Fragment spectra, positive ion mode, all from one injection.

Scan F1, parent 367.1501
118.0653 | 8 [C8H8N+]
130.0647 | 27 [C9H8N+]
132.0804 | 14 [C9H10N+]
144.0807 | 35 [C10H10N+]
146.0603 | 64 [C9H8NO+]
147.0621 | 6
156.0799 | 24 [C11H10N+]
159.0905 | 5
168.0797 | 11
170.0602 | 11 [C11H8NO+ loss of C6H15NO6]
172.0604 | 8 [C7H10NO4+ loss of C10H13NO3]
183.0907 | 15 [C12H11N2+ loss of C5H12O7]
184.0766 | 4 [C12H10NO+ loss of C5H13NO6]
188.0708 | 100 [C11H10NO2+ loss of C6H13NO5]
189.0744 | 11
202.0851 | 9
218.0655 | 13 [C8H12NO6+ loss of C9H11NO]
220.0808 | 5 [C8H14NO6+ loss of C9H9NO]
229.0961 | 31 [C13H13N2O2+ loss of C4H10O5]
230.0877 | 6
240.0992 | 5
258.1116 | 13 [C15H16NO3+ loss of C2H7NO4]
276.1218 | 11 [C15H18NO4+ loss of C2H5NO3]
303.1316 | 9
314.1022 | 5 [C17H16NO5+ loss of 2 H2O + NH3]
331.1286 | 5
332.1123 | 23 [C17H18NO6+ loss of H2O + NH3]
349.1399 | 10
Annotation: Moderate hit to 1-beta-D-Glucopyranosyl-L-tryptophan, NC(Cc1cn(C2OC(CO)C(O)C(O)C2O)c2ccccc12)C(=O)O; C17H22N2O7 as [M+H]+. The formula is firmer than the structure. Eluted at 0.9 min.

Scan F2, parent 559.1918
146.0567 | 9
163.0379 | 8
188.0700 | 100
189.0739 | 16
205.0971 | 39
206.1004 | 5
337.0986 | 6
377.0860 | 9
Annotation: Not annotated. Eluted at 1.0 min.

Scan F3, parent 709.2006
111.0452 | 15
129.0524 | 12
135.0434 | 4 [C8H7O2+]
139.0379 | 12 [C7H7O3+]
157.0492 | 20 [C7H9O4+]
163.0383 | 100 [C9H7O3+]
164.0438 | 15
175.0585 | 7
269.0828 | 9
273.0594 | 4
279.0638 | 4 [C17H11O4+]
297.0752 | 24 [C17H13O5+]
298.0796 | 7
307.0633 | 4
325.0715 | 22 [C18H13O6+]
499.1277 | 7 [C18H27O16+]
622.0267 | 4
Annotation: Ion C32H37O18+, likely [M+H]+ of C32H36O18; structure open. Estimated probability 0.90. Eluted at 1.8 min.

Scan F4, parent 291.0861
119.0493 | 7 [C8H7O+ loss of C7H8O5]
123.0439 | 61 [C7H7O2+ loss of C8H8O4]
124.0479 | 4
139.0387 | 100 [C7H7O3+ loss of C8H8O3]
140.0415 | 7
143.0488 | 6 [C10H7O+ loss of C5H8O5]
147.0442 | 31 [C9H7O2+ loss of C6H8O4]
161.0597 | 15 [C10H9O2+ loss of C5H6O4]
165.0552 | 7 [C9H9O3+ loss of C6H6O3]
179.0691 | 8
189.0539 | 5 [C11H9O3+ loss of C4H6O3]
207.0652 | 13 [C11H11O4+ loss of C4H4O2]
Annotation: Level 2: epicatechin | C15H14O6 | [M+H]+ | Oc1cc(O)c2c(c1)OC(c1ccc(O)c(O)c1)C(O)C2 Ambiguous: 3`,4,4`,5,7-Pentahydroxyflavan (Oc1cc(O)c2c(c1)OC(c1ccc(O)c(O)c1)CC2O) fits too. Belongs to Phenylpropanoids and polyketides / Flavonoids. Eluted at 1.8 min.

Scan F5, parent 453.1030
139.0397 | 10 [C7H7O3+]
153.0186 | 100 [C7H5O4+]
154.0260 | 5
167.0355 | 5
177.0181 | 4 [C9H5O4+]
195.0287 | 29 [C9H7O5+]
303.0499 | 14 [C15H11O7+ loss of C5H10O5]
321.0605 | 20 [C15H13O8+ loss of C5H8O4]
322.0670 | 4
Annotation: Ion C20H21O12+, likely [M+H]+ of C20H20O12; structure open. Estimated probability 0.99. Eluted at 2.0 min.
Ranked candidates for C20H20O12 [M+H]+: O=C1c2c(O)cc(O)cc2OC(c2cc(O)c(O)c(O)c2)C1OC1OC(CO)C(O)C1O (in silico), p=10%; O=C1c2c(O)cc(O)cc2OC(c2cc(O)c(O)c(O)c2)C1OC1OCC(O)C(O)C1O, p=9%; O=C1c2c(O)cc(OC3OCC(O)C(O)C3O)cc2OC(c2cc(O)c(O)c(O)c2)C1O (in silico), p=7%; not listed, p=74%

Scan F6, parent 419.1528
125.0581 | 4 [C5H10NaO2+]
147.0445 | 4 [C9H7O2+]
163.0390 | 11 [C9H7O3+]
229.0692 | 4
317.0836 | 100 [C11H18NaO9+ loss of C5H10O2]
318.0851 | 16
419.1516 | 68 [precursor]
Annotation: Ion C16H28NaO11+, likely [M+Na]+ of C16H28O11; structure open. Estimated probability 0.98. Eluted at 2.1 min.
Ranked candidates for C16H28O11 [M+Na]+: CCC(C)C(=O)OC1OC(COC2OCC(O)C(O)C2O)C(O)C(O)C1O, p=14%; 1-(3-Methylbutanoyl)-6-apiosylglucose, CC(C)CC(=O)OC1OC(COC2OCC(O)(CO)C2O)C(O)C(O)C1O, p=6%; not listed, p=80%

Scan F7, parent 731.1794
163.0388 | 16 [C9H7O3+]
374.0761 | 4
377.0843 | 100 [C16H18NaO9+]
378.0872 | 18
Annotation: Ion formula C32H36NaO18+; adduct and structure open. Likely class: Organooxygen compounds. Estimated probability 1.00. Eluted at 2.2 min.

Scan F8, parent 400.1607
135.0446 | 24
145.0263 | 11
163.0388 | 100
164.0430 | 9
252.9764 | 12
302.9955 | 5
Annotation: No annotation. Eluted at 2.3 min.

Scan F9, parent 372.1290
117.0334 | 5 [C8H5O+]
135.0437 | 16 [C8H7O2+]
145.0281 | 11 [C9H5O2+]
146.0601 | 5
163.0389 | 100 [C9H7O3+]
164.0417 | 9
255.0178 | 4
273.0285 | 8
Annotation: Ion C16H22NO9+, likely [M+NH4]+ of C16H18O9; structure open. Likely class: Cinnamic acids and derivatives. Estimated probability 0.98. Eluted at 2.3 min.
Ranked candidates for C16H18O9 [M+NH4]+: Chlorogenic Acid, O=C(C=Cc1ccc(O)c(O)c1)OC1CC(O)(C(=O)O)CC(O)C1O, p=10%; not listed, p=90%

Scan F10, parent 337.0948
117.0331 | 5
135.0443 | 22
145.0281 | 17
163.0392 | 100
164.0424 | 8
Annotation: No annotation. Eluted at 3.3 min.

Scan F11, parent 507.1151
121.1006 | 4 [C9H13+]
127.0392 | 5 [C6H7O3+]
149.0989 | 4
181.0491 | 22 [C9H9O4+]
223.0558 | 4
303.0495 | 100 [C15H11O7+]
304.0540 | 20
305.0616 | 4
331.0826 | 4
342.0726 | 10
373.0551 | 4
Annotation: Ion formula C23H23O13+; adduct and structure open. Likely class: Flavonoids. Estimated probability 1.00. Eluted at 3.4 min.

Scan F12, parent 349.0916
93.0699 | 7 [C7H9+]
107.0859 | 4
123.1183 | 7
135.1169 | 6
139.0382 | 24 [C7H7O3+]
153.0519 | 7
167.0332 | 6 [C8H7O4+ loss of C9H10O4]
171.0629 | 3
177.0154 | 6
181.0493 | 100 [C9H9O4+ loss of C8H8O4]
182.0518 | 7
195.0254 | 7
195.0647 | 5 [C10H11O4+ loss of C7H6O4]
223.0616 | 17
Annotation: Ion C17H17O8+, likely [M+H]+ of C17H16O8; structure open. Likely class: Flavonoids. Estimated probability 0.98. Eluted at 3.6 min.
Ranked candidates for C17H16O8 [M+H]+: 2-(4-hydroxy-3,5-dimethoxyphenyl)chromene-2,3,5,7-tetrol, COc1cc(C2(O)Oc3cc(O)cc(O)c3C=C2O)cc(OC)c1O, p=10%; COc1cc(OC)c2c(c1)OC(c1cc(O)c(O)c(O)c1)C(O)C2=O, p=3%; not listed, p=87%

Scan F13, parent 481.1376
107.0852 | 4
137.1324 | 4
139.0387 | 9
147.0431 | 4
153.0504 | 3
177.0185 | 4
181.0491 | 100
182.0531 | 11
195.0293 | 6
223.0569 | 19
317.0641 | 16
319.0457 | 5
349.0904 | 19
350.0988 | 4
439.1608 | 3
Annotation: Unknown. Eluted at 3.7 min.

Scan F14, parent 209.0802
79.0552 | 5 [C6H7+ loss of C5H6O4]
91.0537 | 8 [C7H7+ benzyl/tropylium]
102.0471 | 4
103.0548 | 6 [C8H7+ loss of C3H6O4]
105.0332 | 12 [C7H5O+ loss of C4H8O3]
105.0689 | 4
117.0306 | 7
118.0412 | 13 [C8H6O+•]
119.0486 | 22 [C8H7O+ loss of C3H6O3]
120.0568 | 8
130.0425 | 3
131.0515 | 6
132.0573 | 43 [C9H8O+•]
133.0275 | 28 [C8H5O2+ loss of C3H8O2]
133.0606 | 8
139.0766 | 5
147.0437 | 24 [C9H7O2+ coumaroyl acylium]
148.0520 | 70 [C9H8O2+•]
149.0586 | 3 [C9H9O2+ loss of C2H4O2]
160.0497 | 16
161.0575 | 4
163.0745 | 100 [C10H11O2+ loss of CH2O2]
164.0772 | 7
176.0474 | 12 [C10H8O3+•]
191.0706 | 48 [C11H11O3+ loss of H2O]
192.0748 | 8
Annotation: Level 2: 3,4-Dimethoxycinnamic acid | C11H12O4 | [M+H]+ | COc1ccc(C=CC(=O)O)cc1OC. Eluted at 3.7 min.

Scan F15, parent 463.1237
85.0281 | 3
115.0407 | 3
127.0369 | 3
131.0498 | 6 [C9H7O+]
133.0479 | 5
135.1166 | 5 [C10H15+]
145.0494 | 4 [C6H9O4+]
149.0602 | 5 [C9H9O2+]
153.1281 | 12 [C10H17O+]
303.0488 | 10 [C15H11O7+ loss of C7H12O4]
317.0837 | 45
331.0811 | 100 [C17H15O7+ loss of C5H8O4]
332.0865 | 19
333.0867 | 3
Annotation: Ion formula C22H23O11+; adduct and structure open. Estimated probability 0.99. Eluted at 3.7 min.

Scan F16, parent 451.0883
117.0695 | 6 [C9H9+]
123.0446 | 3
135.0432 | 3
137.0212 | 6
147.0440 | 3
153.0183 | 5 [C7H5O4+]
163.0396 | 42 [C9H7O3+]
165.0213 | 4
191.0334 | 34 [C10H7O4+]
259.0607 | 7 [C14H11O5+ loss of C6H8O7]
273.0314 | 4
287.0512 | 4
289.0733 | 5
301.0745 | 5
317.0647 | 19 [C16H13O7+ loss of C4H6O5]
319.0454 | 100 [C15H11O8+ loss of C5H8O4]
320.0479 | 26
333.0756 | 12
343.0791 | 4
448.1591 | 10
449.1619 | 3
Annotation: Ion formula C20H19O12+; adduct and structure open. Estimated probability 0.97. Eluted at 3.8 min.

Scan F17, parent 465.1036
85.0295 | 4
303.0502 | 100 [C15H11O7+ loss of C6H10O5]
304.0534 | 20
319.0450 | 75 [C15H11O8+ loss of C6H10O4]
320.0485 | 13
Annotation: Ion formula C21H21O12+; adduct and structure open. Likely class: Flavonoids. Estimated probability 0.98. Eluted at 3.8 min.

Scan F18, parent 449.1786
135.0811 | 4 [C9H11O+]
163.0770 | 4
287.0565 | 9
287.1251 | 100 [C15H20NaO4+ loss of C6H10O5]
288.1277 | 19
449.1779 | 24 [precursor]
Annotation: Ion C21H30NaO9+, likely [M+Na]+ of C21H30O9; structure open. Estimated probability 0.93. Eluted at 3.8 min.

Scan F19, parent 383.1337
117.0339 | 4
135.0443 | 12 [C8H7O2+]
145.0287 | 11 [C9H5O2+]
163.0389 | 100 [C9H7O3+]
164.0419 | 9
Annotation: Ion C18H23O9+, likely [M+H]+ of C18H22O9; structure open. Estimated probability 0.93. Eluted at 4.0 min.
Ranked candidates for C18H22O9 [M+H]+: Ethyl chlorogenate, CCOC(=O)C1(O)CC(O)C(O)C(OC(=O)C=Cc2ccc(O)c(O)c2)C1, p=44%; Ethyl 4-O-caffeoylquinate, CCOC(=O)C1(O)CC(O)C(OC(=O)C=Cc2ccc(O)c(O)c2)C(O)C1, p=6%; COC(=O)C1(O)CC(O)C(OC(=O)C=Cc2ccc(O)c(OC)c2)C(O)C1, p=3%; not listed, p=47%

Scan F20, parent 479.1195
85.0285 | 9 [C4H5O2+]
303.0510 | 4
317.0661 | 92 [C16H13O7+ loss of C6H10O5]
318.0706 | 20
319.0734 | 3
333.0615 | 100 [C16H13O8+ loss of C6H10O4]
334.0664 | 19
335.0652 | 3
Annotation: Ion formula C22H23O12+; adduct and structure open. Likely class: Flavonoids. Estimated probability 0.99. Eluted at 4.1 min.

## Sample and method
Source given for the study: food metagenome
Mass spectrometer: maXis
Sample metadata: material: Garden Blueberry; method: C18 RP-UHPLC, positive mode, Bruker maXis Impact; setting: food; extract: ethanol; food type: Blueberries_raw
Data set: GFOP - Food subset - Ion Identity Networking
